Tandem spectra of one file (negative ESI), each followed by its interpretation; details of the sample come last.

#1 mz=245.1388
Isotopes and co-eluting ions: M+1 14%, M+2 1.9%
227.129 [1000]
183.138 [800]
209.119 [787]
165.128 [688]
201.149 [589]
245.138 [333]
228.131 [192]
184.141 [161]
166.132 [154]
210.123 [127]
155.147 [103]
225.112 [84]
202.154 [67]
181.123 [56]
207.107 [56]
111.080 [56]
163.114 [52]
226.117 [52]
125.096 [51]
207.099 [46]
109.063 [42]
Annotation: Ion C12H21O5-, likely [M-H]- of C12H22O5; structure open. Observed at 4.6 min. CE 15.
Peak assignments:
- 245.138 C12H21O5- precursor
- 227.129 C12H19O4- (H2O lost)
- 209.119 C12H17O3- (2 H2O lost)
- 201.149 C11H21O3- (CO2 lost)
- 183.138 C11H19O2- (CH2O3 lost)
- 181.123 C11H17O2- (CH2O2 + H2O lost)
- 165.128 C11H17O- (CH4O4 lost)
- 163.114 C11H15O- (CH6O4 lost)
- 125.096 C8H13O-
- 111.080 C7H11O-
Structure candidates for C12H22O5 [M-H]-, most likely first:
- 5-hydroxydodecanedioic acid, O=C(O)CCCCCCC(O)CCCC(=O)O 0.20
- 6-hydroxydodecanedioic acid, O=C(O)CCCCCC(O)CCCCC(=O)O 0.16
- 4-hydroxydodecanedioic acid, O=C(O)CCCCCCCC(O)CCC(=O)O (in silico) 0.06
- none of these 0.58

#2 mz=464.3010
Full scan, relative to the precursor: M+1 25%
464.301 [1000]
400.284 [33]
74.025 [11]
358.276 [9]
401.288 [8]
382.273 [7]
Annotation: The ion is C26H42NO6-. Class: Steroids and steroid derivatives. Observed at 6.6 min. CE 15.
Peak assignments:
- 464.301 C26H42NO6- precursor
- 400.284 C25H38NO3- (CH2O2 + H2O lost)
- 382.273 C25H36NO2- (CH6O4 lost)
- 358.276 C23H36NO2-
- 74.025 C2H4NO2-

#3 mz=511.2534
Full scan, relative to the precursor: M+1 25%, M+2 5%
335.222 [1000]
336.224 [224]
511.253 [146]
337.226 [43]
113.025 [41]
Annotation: Ion C26H39O10-, likely [M-H]- of C26H40O10; structure open. Observed at 6.4 min. CE 15.
Peak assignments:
- 511.253 C26H39O10- precursor
- 335.222 C20H31O4-
- 113.025 C5H5O3-

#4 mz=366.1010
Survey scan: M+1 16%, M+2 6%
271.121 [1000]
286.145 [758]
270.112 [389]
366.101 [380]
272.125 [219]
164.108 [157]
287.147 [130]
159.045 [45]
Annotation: Ion C17H20NO6S-, likely [M-H]- of C17H21NO6S; structure open. Observed at 6.5 min. CE 15.
Peak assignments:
- 366.101 C17H20NO6S- precursor
- 286.145 C17H20NO3- (SO3 lost)
- 270.112 C16H16NO3- (CH4O3S lost)
- 164.108 C10H14NO-
- 159.045 C10H7O2-
Structure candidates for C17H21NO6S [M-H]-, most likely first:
- COc1cc(C=CC=CC(=O)N2CCCCC2)ccc1OS(=O)(=O)O (in silico) 0.12
- COc1ccc(C=CC=CC(=O)N2CCCCC2)cc1OS(=O)(=O)O (in silico) 0.03
- none of these 0.85

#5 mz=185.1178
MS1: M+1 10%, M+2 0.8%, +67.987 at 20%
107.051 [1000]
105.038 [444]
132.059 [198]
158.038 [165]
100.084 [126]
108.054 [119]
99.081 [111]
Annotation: The ion is C10H17O3-. Observed at 5.1 min. CE 15.
Peak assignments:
- 107.051 C7H7O- (C3H10O2 lost)
- 99.081 C6H11O- (C4H6O2 lost)

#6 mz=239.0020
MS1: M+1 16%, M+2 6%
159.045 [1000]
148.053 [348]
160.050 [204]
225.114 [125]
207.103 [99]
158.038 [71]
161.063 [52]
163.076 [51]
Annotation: Ion C10H7O5S-, likely [M-H]- of C10H8O5S; structure open. Class: Naphthalenes. Observed at 5.7 min. CE 15.
Peak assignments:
- 159.045 C10H7O2- (SO3 lost)

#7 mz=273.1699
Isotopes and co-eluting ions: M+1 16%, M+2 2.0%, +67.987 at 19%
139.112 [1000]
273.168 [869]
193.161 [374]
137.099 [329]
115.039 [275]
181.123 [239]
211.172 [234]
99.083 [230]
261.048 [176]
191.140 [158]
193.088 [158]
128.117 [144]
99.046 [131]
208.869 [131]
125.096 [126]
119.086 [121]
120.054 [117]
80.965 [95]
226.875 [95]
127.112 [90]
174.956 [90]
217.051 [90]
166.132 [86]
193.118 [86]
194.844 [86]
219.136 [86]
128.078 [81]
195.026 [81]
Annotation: No confident match or formula. Observed at 5.2 min. CE 15.

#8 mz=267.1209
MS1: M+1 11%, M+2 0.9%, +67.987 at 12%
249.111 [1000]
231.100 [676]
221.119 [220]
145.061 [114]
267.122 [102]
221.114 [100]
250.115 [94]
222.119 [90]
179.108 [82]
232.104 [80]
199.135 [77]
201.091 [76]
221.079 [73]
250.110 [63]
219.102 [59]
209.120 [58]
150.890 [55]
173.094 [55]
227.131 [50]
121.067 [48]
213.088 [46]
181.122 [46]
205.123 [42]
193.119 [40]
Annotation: The ion is C12H20NaO5-. Another ion of the same compound would help confirm this. Observed at 4.7 min. CE 15.
Peak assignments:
- 267.122 C12H20NaO5- precursor
- 249.111 C12H18NaO4- (H2O lost)
- 221.079 C10H14NaO4- (C2H6O lost)
- 219.102 C11H16NaO3- (CH4O2 lost)
- 199.135 C11H19O3- (CHNaO2 lost)
- 181.122 C9H18NaO2- (C3H2O3 lost)
- 179.108 C11H15O2- (CH5NaO3 lost)
- 173.094 C10H14NaO- (C2H6O4 lost)
- 121.067 C8H9O-

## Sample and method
Acquired on: Waters SYNAPT G2-S
